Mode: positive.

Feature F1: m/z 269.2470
strong (>30%): 149.1307 135.1165 [C10H15+] 121.1007 [C9H13+] 107.0849 [C8H11+] 97.1018 [C7H13+] 95.0856 [C7H11+] 83.0855 [C6H11+] 81.0697 [C6H9+] 69.0699 [C5H9+] 67.0533 [C5H7+] 57.0701 [C4H9+] 55.0547 [C4H7+] 43.0547 [C3H7+]
medium (5-30%): 111.0818
Interpretation: The ion is C17H33O2+. (p = 1.00). Elutes at 49.8 min.
Candidates for C17H34O3 [M+H-H2O]+, with the chance of each: methyl 7-hydroxyhexadecanoate, CCCCCCCCCC(O)CCCCCC(=O)OC, p=0.07 | methyl 10-hydroxyhexadecanoate, CCCCCCC(O)CCCCCCCCC(=O)OC, p=0.07 | methyl 8-hydroxyhexadecanoate, CCCCCCCCC(O)CCCCCCC(=O)OC, p=0.06 | methyl 6-hydroxyhexadecanoate, CCCCCCCCCCC(O)CCCCC(=O)OC, p=0.05 | methyl 9-hydroxyhexadecanoate, CCCCCCCC(O)CCCCCCCC(=O)OC, p=0.03 | something else, p=0.72

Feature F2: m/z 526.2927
strong (>30%): 385.2722 [C25H37O3+] 62.0602 [C2H8NO+] 44.0500 [C2H6N+]
medium (5-30%): 386.2718 198.0523 [C5H13NO5P+] 131.0849 [C10H11+] 67.0543 [C5H7+]
weak (<5%): 526.2906 [C27H45NO7P+ precursor] 173.0186 161.1305 149.0971 145.0981 98.9838 [H4O4P+] 91.0542
Interpretation: Level 3: LPE 22:6 | C27H44NO7P | [M+H]+. Double-bond position and branching are not determined. Elutes at 50.2 min.

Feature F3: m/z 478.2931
strong (>30%): 337.2727 [C21H37O3+] 44.0502 [C2H6N+]
medium (5-30%): 338.2753 306.2804 263.2366 [C18H31O+] 62.0604 [C2H8NO+]
weak (<5%): 478.2963 [C23H45NO7P+ precursor] 460.2781 319.2606 245.2248 155.0087 98.9836 95.0857 67.0546
Interpretation: Fragments are those of a lysophosphatidylethanolamine. Mass fits LPE 18:2, C23H44NO7P, as [M+H]+. The chain is known only by its carbons and double bonds. Elutes at 49.9 min.

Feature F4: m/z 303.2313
strong (>30%): 303.2287 [C20H31O2+ precursor] 257.1884 [C18H25O+ loss of C2H6O] 175.1477 [C13H19+] 159.1166 [C12H15+] 147.1168 [C11H15+] 141.0703 [C11H9+] 131.0864 119.0860 [C9H11+] 107.0830 105.0683 93.0699 [C7H9+] 91.0538 [C7H7+] 81.0699 [C6H9+] 57.0694 [C4H9+]
Interpretation: The ion is C20H31O2+. (p = 1.00). Elutes at 48.8 min.

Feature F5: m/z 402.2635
strong (>30%): 402.2623 [C24H36NO4+ precursor] 356.2563 [C23H34NO2+ loss of CH2O2]
medium (5-30%): 287.1856 159.1035 [C11H13N+•] 158.0958 [C11H12N+]
weak (<5%): 385.2784 384.2489 338.2484 [C23H32NO+ loss of CH2O2 + H2O] 300.1887 288.1939 [C18H26NO2+] 270.1855 [C18H24NO+] 172.1108 [C12H14N+] 73.0465 57.0696 [C4H9+]
Interpretation: C24H36NO4+; most likely C24H35NO4 as [M+H]+. No structure assigned. (p = 0.94). Elutes at 49.2 min.

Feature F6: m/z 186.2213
strong (>30%): 186.2211 [C12H28N+ precursor] 130.1583 [C8H20N+ loss of C4H8] 57.0702 [C4H9+]
medium (5-30%): 74.0959 [C4H12N+] 41.0397
weak (<5%): 141.8950 128.1442 110.9680 102.0549 100.9489 96.9378 85.1019 73.9549
Interpretation: The ion is C12H28N+. (p = 1.00). Elutes at 48.9 min.

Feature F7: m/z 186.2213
strong (>30%): 186.2210 [C12H28N+ precursor] 130.1589 [C8H20N+ loss of C4H8] 57.0699 [C4H9+]
medium (5-30%): 74.0964 [C4H12N+] 44.0500 [C2H6N+] 41.0392 [C3H5+]
weak (<5%): 158.1077 130.1324 86.0965
Interpretation: The ion is C12H28N+. (p = 1.00). Elutes at 49.5 min.

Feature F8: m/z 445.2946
strong (>30%): 271.2045 [C19H27O+] 253.1942 [C19H25+]
medium (5-30%): 445.2951 [C27H41O5+ precursor] 272.2077 157.1004 [C12H13+] 121.1006 [C9H13+]
weak (<5%): 427.2835 399.2895 254.1988 211.1472 173.1321 159.1158 [C12H15+] 147.1170 107.0844
Interpretation: C27H41O5+; most likely C27H40O5 as [M+H]+. No structure assigned. Likely class: Steroids and steroid derivatives. (p = 0.97). Elutes at 49.6 min.

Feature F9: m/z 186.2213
strong (>30%): 186.2203 [C12H28N+ precursor] 130.1582 [C8H20N+ loss of C4H8] 57.0698 [C4H9+]
medium (5-30%): 74.0961 [C4H12N+] 41.0388 [C3H5+]
weak (<5%): 140.9100 128.1420 127.9786 100.9502 93.0557 74.0599 71.0720 70.9572 67.9324
Interpretation: The ion is C12H28N+. (p = 1.00). Elutes at 50.3 min.

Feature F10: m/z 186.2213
strong (>30%): 186.2207 [C12H28N+ precursor] 130.1585 [C8H20N+ loss of C4H8] 57.0700 [C4H9+]
medium (5-30%): 84.9598 74.0957 [C4H12N+] 41.0393 [C3H5+]
weak (<5%): 157.0943 134.9038 128.9644 128.1430 [C8H18N+ loss of C4H10] 110.9717 100.1097 72.0821 57.0344
Interpretation: The ion is C12H28N+. (p = 1.00). Elutes at 48.9 min.

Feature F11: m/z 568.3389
strong (>30%): 568.3386 [C30H51NO7P+ precursor] 184.0728 [C5H15NO4P+] 104.1072 [C5H14NO+]
medium (5-30%): 550.3272 [C30H49NO6P+ loss of H2O] 86.0968 [C5H12N+]
weak (<5%): 509.2519 185.0765 105.1104 60.0813
Interpretation: [M+H]+ of LPC 22:6, C30H50NO7P (rule-based lipid annotation). The chain is known only by its carbons and double bonds. Elutes at 50.1 min.

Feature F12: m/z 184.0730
strong (>30%): 124.9991 [C2H6O4P+ loss of C3H9N] 86.0963 [C5H12N+ loss of H3PO4]
medium (5-30%): 184.0717 [C5H15NO4P+ precursor] 104.1067 [C5H14NO+ loss of HPO3] 98.9842 [H4O4P+ loss of C5H11N] 71.0725 60.0809 [C3H10N+] 45.0339 [C2H5O+]
weak (<5%): 166.0612 133.9102 58.0667
Interpretation: The ion is C5H15NO4P+. (p = 1.00). Elutes at 50.3 min.

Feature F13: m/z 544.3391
strong (>30%): 544.3397 [C28H51NO7P+ precursor] 184.0731 [C5H15NO4P+] 104.1073 [C5H14NO+]
medium (5-30%): 526.3282 [C28H49NO6P+ loss of H2O] 86.0966 [C5H12N+]
weak (<5%): 527.3316 258.1087 105.1103 60.0813
Interpretation: LPC 20:4, C28H50NO7P, [M+H]+; lysophosphatidylcholine by its class-specific fragments. Elutes at 50.1 min.

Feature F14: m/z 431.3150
strong (>30%): 431.3141 [C27H43O4+ precursor] 413.3030 [C27H41O3+ loss of H2O] 395.2932 [C27H39O2+ loss of 2 H2O] 177.1273 [C12H17O+] 97.0647 [C6H9O+]
medium (5-30%): 377.2822 [C27H37O+ loss of 3 H2O] 367.2966 317.2475 [C21H33O2+ (*C(C)C1CCC2C3C(O)CC4=CC(=O)CCC4(C)C3CCC12C)] 297.2195 [C21H29O+] 269.1888 [C19H25O+] 135.1165 [C10H15+] 109.1005 [C8H13+] 97.1004 95.0857 [C7H11+]
Interpretation: Level 2: C27H42O4 | [M+H]+ | CC(CCCC(C)C1CCC2C3C(O)CC4=CC(=O)CCC4(C)C3CCC12C)C(=O)O No standard was run, so an isomer is possible. Elutes at 48.8 min.

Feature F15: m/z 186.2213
strong (>30%): 186.2212 [C12H28N+ precursor] 130.1584 [C8H20N+ loss of C4H8] 57.0703 [C4H9+]
medium (5-30%): 74.0970 [C4H12N+] 41.0390 [C3H5+]
weak (<5%): 157.8865 131.0756 128.1423 [C8H18N+ loss of C4H10] 124.8986 59.9286 59.0475 44.0499 [C2H6N+]
Interpretation: The ion is C12H28N+. (p = 1.00). Elutes at 48.3 min.

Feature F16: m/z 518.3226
strong (>30%): 518.3205 [C24H50NNaO7P+ precursor] 459.2473 [C21H41NaO7P+ loss of C3H9N] 146.9813 [C2H5NaO4P+]
medium (5-30%): 460.2511 313.2724 [C19H37O3+] 86.0964 [C5H12N+]
weak (<5%): 104.1066
Interpretation: The ion is C24H50NNaO7P+. (p = 1.00). Elutes at 50.3 min.

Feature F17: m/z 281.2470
strong (>30%): 109.0994 99.0438 [C5H7O2+] 97.1008 [C7H13+] 95.0847 [C7H11+] 85.1014 [C6H13+] 83.0850 [C6H11+] 81.0697 [C6H9+] 69.0699 [C5H9+] 67.0544 [C5H7+] 57.0699 [C4H9+] 57.0333 [C3H5O+] 55.0543 [C4H7+] 43.0548 [C3H7+]
medium (5-30%): 71.0855 [C5H11+]
Interpretation: The ion is C18H33O2+. (p = 1.00). Elutes at 49.6 min.

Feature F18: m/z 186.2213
strong (>30%): 186.2208 [C12H28N+ precursor] 130.1587 [C8H20N+ loss of C4H8] 57.0704 [C4H9+]
medium (5-30%): 74.0966 [C4H12N+] 41.0391 [C3H5+]
weak (<5%): 170.0622 130.0491 128.1444 126.9459 109.9586 84.9592 82.9613 56.9642 43.0549 [C3H7+]
Interpretation: The ion is C12H28N+. (p = 1.00). Elutes at 48.3 min.

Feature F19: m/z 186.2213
strong (>30%): 186.2206 [C12H28N+ precursor] 130.1584 [C8H20N+ loss of C4H8] 57.0702 [C4H9+]
medium (5-30%): 74.0964 [C4H12N+] 41.0392 [C3H5+]
weak (<5%): 168.0553 144.9388 131.1604 127.9441 127.9326 86.0938 84.9592 71.0725
Interpretation: The ion is C12H28N+. (p = 1.00). Elutes at 49.4 min.

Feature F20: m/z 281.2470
strong (>30%): 265.0163 248.9858 99.0440 [C5H7O2+] 97.1008 [C7H13+] 95.0855 [C7H11+] 83.0860 [C6H11+] 81.0705 [C6H9+] 71.0494 [C4H7O+] 69.0704 [C5H9+] 57.0704 [C4H9+] 55.0551 [C4H7+] 43.0547 [C3H7+]
medium (5-30%): 266.0165 67.0544 [C5H7+]
Interpretation: The ion is C18H33O2+. (p = 1.00). Elutes at 49.1 min.

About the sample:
Organism or sample type: Homo sapiens
Mass spectrometer: 6545 Q-TOF LC/MS
Data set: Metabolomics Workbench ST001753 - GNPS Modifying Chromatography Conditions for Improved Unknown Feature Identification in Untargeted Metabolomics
